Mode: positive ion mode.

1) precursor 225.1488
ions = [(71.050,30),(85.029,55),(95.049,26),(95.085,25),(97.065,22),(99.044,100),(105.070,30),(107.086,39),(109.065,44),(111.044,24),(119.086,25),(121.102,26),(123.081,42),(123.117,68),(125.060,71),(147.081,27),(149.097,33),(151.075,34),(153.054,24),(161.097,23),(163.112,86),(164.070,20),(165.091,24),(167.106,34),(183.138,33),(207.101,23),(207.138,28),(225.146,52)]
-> No confident match or formula. It comes off at 104 s.

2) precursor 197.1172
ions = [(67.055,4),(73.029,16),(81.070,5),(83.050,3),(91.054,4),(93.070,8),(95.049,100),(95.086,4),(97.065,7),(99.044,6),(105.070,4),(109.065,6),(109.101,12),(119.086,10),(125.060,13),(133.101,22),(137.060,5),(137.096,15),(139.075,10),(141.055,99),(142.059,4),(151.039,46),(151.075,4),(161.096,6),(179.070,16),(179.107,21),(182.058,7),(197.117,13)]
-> Ion formula C11H17O3+; adduct and structure open. (p = 1.00). It comes off at 99 s.
Peak formulas, by exact mass: 197.117: precursor; 179.107: C11H15O2+ (H2O lost); 161.096: C11H13O+ (2 H2O lost); 151.075: C9H11O2+ (C2H6O lost); 141.055: C7H9O3+ (C4H8 lost); 139.075: C8H11O2+ (C3H6O lost); 137.096: C9H13O+ (C2H4O2 lost); 137.060: C8H9O2+ (C3H8O lost); 133.101: C10H13+ (CH2O2 + H2O lost); 125.060: C7H9O2+ (C4H8O lost); 119.086: C9H11+ (C2H6O3 lost); 109.101: C8H13+ (C3H4O3 lost); 109.065: C7H9O+ (C4H8O2 lost); 99.044: C5H7O2+ (C6H10O lost); 97.065: C6H9O+ (C5H8O2 lost); 95.086: C7H11+ (C4H6O3 lost); 95.049: C6H7O+ (C5H10O2 lost); 93.070: C7H9+ (C4H8O3 lost); 91.054: C7H7+ (C4H10O3 lost); 81.070: C6H9+ (C5H8O3 lost); 73.029: C3H5O2+ (C8H12O lost)

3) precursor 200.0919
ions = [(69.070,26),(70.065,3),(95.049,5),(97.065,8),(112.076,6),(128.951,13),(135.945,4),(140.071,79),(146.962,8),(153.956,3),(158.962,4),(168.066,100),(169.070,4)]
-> Ion formula C9H14NO4+; adduct and structure open. (p = 0.93). It comes off at 106 s.
Peak formulas, by exact mass: 168.066: C8H10NO3+ (CH4O lost); 140.071: C7H10NO2+ (C2H4O2 lost); 112.076: C6H10NO+ (C3H4O3 lost); 97.065: C6H9O+ (C3H5NO3 lost); 95.049: C6H7O+ (C3H7NO3 lost); 69.070: C5H9+ (C4H5NO4 lost)

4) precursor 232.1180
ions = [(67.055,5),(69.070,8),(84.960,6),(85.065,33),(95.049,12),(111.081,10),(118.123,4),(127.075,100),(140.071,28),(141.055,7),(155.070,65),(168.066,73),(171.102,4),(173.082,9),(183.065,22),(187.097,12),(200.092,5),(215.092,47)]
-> Ion formula C10H18NO5+; adduct and structure open. (p = 0.99). It comes off at 103 s.
Peak formulas, by exact mass: 215.092: C10H15O5+ (NH3 lost); 200.092: C9H14NO4+ (CH4O lost); 187.097: C9H15O4+ (CH3NO lost); 183.065: C9H11O4+ (CH7NO lost); 173.082: C8H13O4+ (C2H5NO lost); 171.102: C9H15O3+ (CH3NO2 lost); 168.066: C8H10NO3+ (C2H8O2 lost); 155.070: C8H11O3+ (C2H7NO2 lost); 141.055: C7H9O3+ (C3H9NO2 lost); 127.075: C7H11O2+ (C3H7NO3 lost); 111.081: C7H11O+ (C3H7NO4 lost); 95.049: C6H7O+ (C4H11NO4 lost); 85.065: C5H9O+ (C5H9NO4 lost); 69.070: C5H9+ (C5H9NO5 lost); 67.055: C5H7+ (C5H11NO5 lost)

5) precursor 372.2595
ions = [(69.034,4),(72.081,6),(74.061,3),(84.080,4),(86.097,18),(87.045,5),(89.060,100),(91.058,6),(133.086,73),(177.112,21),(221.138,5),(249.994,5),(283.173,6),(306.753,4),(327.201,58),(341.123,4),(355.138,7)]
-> Ion C16H38NO8+, likely [M+NH4]+ of C16H34O8; structure open. (p = 0.93). It comes off at 101 s.
Peak formulas, by exact mass: 327.201: C14H31O8+ (C2H7N lost); 177.112: C8H17O4+ (C8H21NO4 lost); 133.086: C6H13O3+; 89.060: C4H9O2+; 87.045: C4H7O2+; 69.034: C4H5O+
Candidates for C16H34O8 [M+NH4]+, with the chance of each: CCOCCOCCOCCOCCOCCOCCOCCO 20%; other 80%

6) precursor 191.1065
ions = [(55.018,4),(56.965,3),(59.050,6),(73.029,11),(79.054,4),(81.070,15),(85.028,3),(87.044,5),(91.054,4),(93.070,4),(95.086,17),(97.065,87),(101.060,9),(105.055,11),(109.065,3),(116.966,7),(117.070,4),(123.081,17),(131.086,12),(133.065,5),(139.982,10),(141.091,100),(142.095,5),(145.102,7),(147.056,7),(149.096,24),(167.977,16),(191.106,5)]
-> Ion formula C12H15O2+; adduct and structure open. (p = 0.97). It comes off at 100 s.
Peak formulas, by exact mass: 191.106: precursor; 149.096: C10H13O+ (C2H2O lost); 145.102: C11H13+ (CH2O2 lost); 141.091: C8H13O2+ (C4H2 lost); 133.065: C9H9O+ (C3H6O lost); 131.086: C10H11+ (C2H4O2 lost); 123.081: C8H11O+ (C4H4O lost); 101.060: C5H9O2+ (C7H6 lost); 97.065: C6H9O+ (C6H6O lost); 95.086: C7H11+ (C5H4O2 lost); 91.054: C7H7+ (C5H8O2 lost); 87.044: C4H7O2+ (C8H8 lost); 81.070: C6H9+ (C6H6O2 lost); 73.029: C3H5O2+ (C9H10 lost); 59.050: C3H7O+ (C9H8O lost)
Candidates for C12H14O2 [M+H]+, with the chance of each: 3-tricyclo[5.2.1.02,6]deca-4,8-dienyl acetate, CC(=O)OC1C=CC2C3C=CC(C3)C12 7%; dodeca-3,5,7,9-tetraene-2,11-dione, CC(=O)C=CC=CC=CC=CC(C)=O 3%; other 90%

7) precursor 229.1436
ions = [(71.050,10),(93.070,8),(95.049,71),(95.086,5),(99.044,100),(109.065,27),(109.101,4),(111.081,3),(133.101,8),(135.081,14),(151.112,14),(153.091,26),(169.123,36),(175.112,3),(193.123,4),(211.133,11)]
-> Ion C12H21O4+, likely [M+H]+ of C12H20O4; structure open. (p = 0.97). It comes off at 105 s.
Peak formulas, by exact mass: 211.133: C12H19O3+ (H2O lost); 193.123: C12H17O2+ (2 H2O lost); 169.123: C10H17O2+ (C2H4O2 lost); 153.091: C9H13O2+ (C3H8O2 lost); 151.112: C10H15O+ (C2H6O3 lost); 135.081: C9H11O+ (C3H10O3 lost); 133.101: C10H13+ (C2H8O4 lost); 109.065: C7H9O+ (C5H12O3 lost); 99.044: C5H7O2+ (C7H14O2 lost); 95.086: C7H11+ (C5H10O4 lost); 95.049: C6H7O+ (C6H14O3 lost); 93.070: C7H9+ (C5H12O4 lost); 71.050: C4H7O+ (C8H14O3 lost)

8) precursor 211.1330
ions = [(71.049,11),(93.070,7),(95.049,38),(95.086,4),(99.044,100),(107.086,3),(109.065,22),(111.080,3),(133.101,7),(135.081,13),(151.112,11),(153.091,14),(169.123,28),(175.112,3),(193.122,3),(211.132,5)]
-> Ion formula C12H19O3+; adduct and structure open. (p = 1.00). It comes off at 104 s.
Peak formulas, by exact mass: 211.132: precursor; 169.123: C10H17O2+ (C2H2O lost); 153.091: C9H13O2+ (C3H6O lost); 151.112: C10H15O+ (C2H4O2 lost); 135.081: C9H11O+ (C3H8O2 lost); 133.101: C10H13+ (C2H6O3 lost); 109.065: C7H9O+ (C5H10O2 lost); 99.044: C5H7O2+ (C7H12O lost); 95.086: C7H11+ (C5H8O3 lost); 95.049: C6H7O+ (C6H12O2 lost); 93.070: C7H9+ (C5H10O3 lost); 71.049: C4H7O+ (C8H12O2 lost)

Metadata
Source given for the study: environmental samples
Acquired on: Q Exactive
Preparation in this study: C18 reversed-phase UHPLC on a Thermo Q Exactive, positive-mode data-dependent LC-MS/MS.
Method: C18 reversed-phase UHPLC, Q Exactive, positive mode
Title: EMP 500 Metabolomics
